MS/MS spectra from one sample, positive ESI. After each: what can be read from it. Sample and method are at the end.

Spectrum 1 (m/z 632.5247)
	121.102 7 "C9H13+"
	145.099 5
	177.165 5 "C13H21+"
	243.211 9 "C18H27+"
	261.222 8 "C18H29O+"
	335.260 20 "C21H35O3+"
	337.274 100 "C21H37O3+"
	523.445 5
	597.489 54 "C39H65O4+ (loss of H2O + NH3)"
	615.501 63 "C39H67O5+ (loss of NH3)"
	632.526 71 "precursor"
-> Level 3: DG 18:2_18:3 | C39H66O5 | [M+NH4]+. It comes off at 417 s.

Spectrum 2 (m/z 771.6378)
	184.073 44 "C5H15NO4P+"
	628.534 3
	629.540 2
	630.544 12
	771.634 100 "precursor"
-> [M+H]+ of SM 39:2;O2, C44H87N2O6P (rule-based lipid annotation). It comes off at 417 s.

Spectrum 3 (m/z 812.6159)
	125.001 3 "C2H6O4P+"
	184.074 32 "C5H15NO4P+"
	184.856 2
	524.371 2 "C26H55NO7P+"
	810.040 6
	812.616 100 "precursor"
-> [M+H]+ of PC 38:3, C46H86NO8P (rule-based lipid annotation). It comes off at 421 s.

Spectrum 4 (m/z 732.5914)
	184.074 69 "C5H15NO4P+"
	591.533 100 "C38H71O4+ (loss of C3H12NO3P)"
-> ether phosphatidylcholine; PC O-33:1; C41H82NO7P; [M+H]+. It comes off at 425 s.

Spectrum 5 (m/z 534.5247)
	252.269 10 "C17H34N+"
	264.269 100 "C18H34N+"
	282.279 13 "C18H36NO+"
	516.513 11 "C35H66NO+ (loss of H2O)"
	534.525 80 "precursor"
-> Composition C35H68NO2+; not identified further. Likely class: Sphingolipids. It comes off at 427 s.

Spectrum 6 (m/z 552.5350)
	252.268 11 "C17H34N+"
	264.269 100 "C18H34N+"
	282.279 15 "C18H36NO+"
	516.513 13 "C35H66NO+ (loss of 2 H2O)"
	534.524 86 "C35H68NO2+ (loss of H2O)"
	552.534 14 "precursor"
-> Head-group and chain ions give ceramide: Cer 18:1;O2/17:0, C35H69NO3, [M+H]+. It comes off at 427 s.

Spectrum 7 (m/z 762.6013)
	125.000 3 "C2H6O4P+"
	184.073 51 "C5H15NO4P+"
	760.182 5
	762.601 100 "precursor"
-> phosphatidylcholine; PC 34:0; C42H84NO8P; [M+H]+. It comes off at 427 s.

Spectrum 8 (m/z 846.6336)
	184.073 21 "C5H15NO4P+"
	663.535 2
	786.563 1
	788.614 11
	788.645 2
	843.971 1
	846.636 100 "precursor"
-> Level 3: PC O-42:7 | C50H88NO7P | [M+H]+. It comes off at 428 s.

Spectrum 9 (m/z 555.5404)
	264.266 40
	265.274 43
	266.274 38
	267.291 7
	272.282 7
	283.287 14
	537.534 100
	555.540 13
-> No annotation. It comes off at 430 s.

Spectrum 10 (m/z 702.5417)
	265.253 3 "C18H33O+"
	266.289 5
	311.256 4
	313.276 13 "C22H35N+•"
	339.292 60 "C24H37N+•"
	364.262 30
	390.274 18
	392.296 9
	561.523 17 "C37H69O3+ (loss of C2H8NO4P)"
	684.521 3
	702.542 100 "precursor"
-> C39H77NO7P+; most likely C39H76NO7P as [M+H]+. No structure assigned. Likely class: Glycerophospholipids. It comes off at 430 s.

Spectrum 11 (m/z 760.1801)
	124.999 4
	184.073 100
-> No annotation. It comes off at 430 s.

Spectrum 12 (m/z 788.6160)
	125.001 4 "C2H6O4P+"
	184.074 43 "C5H15NO4P+"
	184.856 3
	524.370 2 "C26H55NO7P+"
	786.116 8
	788.614 100 "precursor"
-> phosphatidylcholine; PC 36:1; C44H86NO8P; [M+H]+. It comes off at 432 s.

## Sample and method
Source: Homo sapiens
Material: plasma
Method: QTOF positive mode
Project: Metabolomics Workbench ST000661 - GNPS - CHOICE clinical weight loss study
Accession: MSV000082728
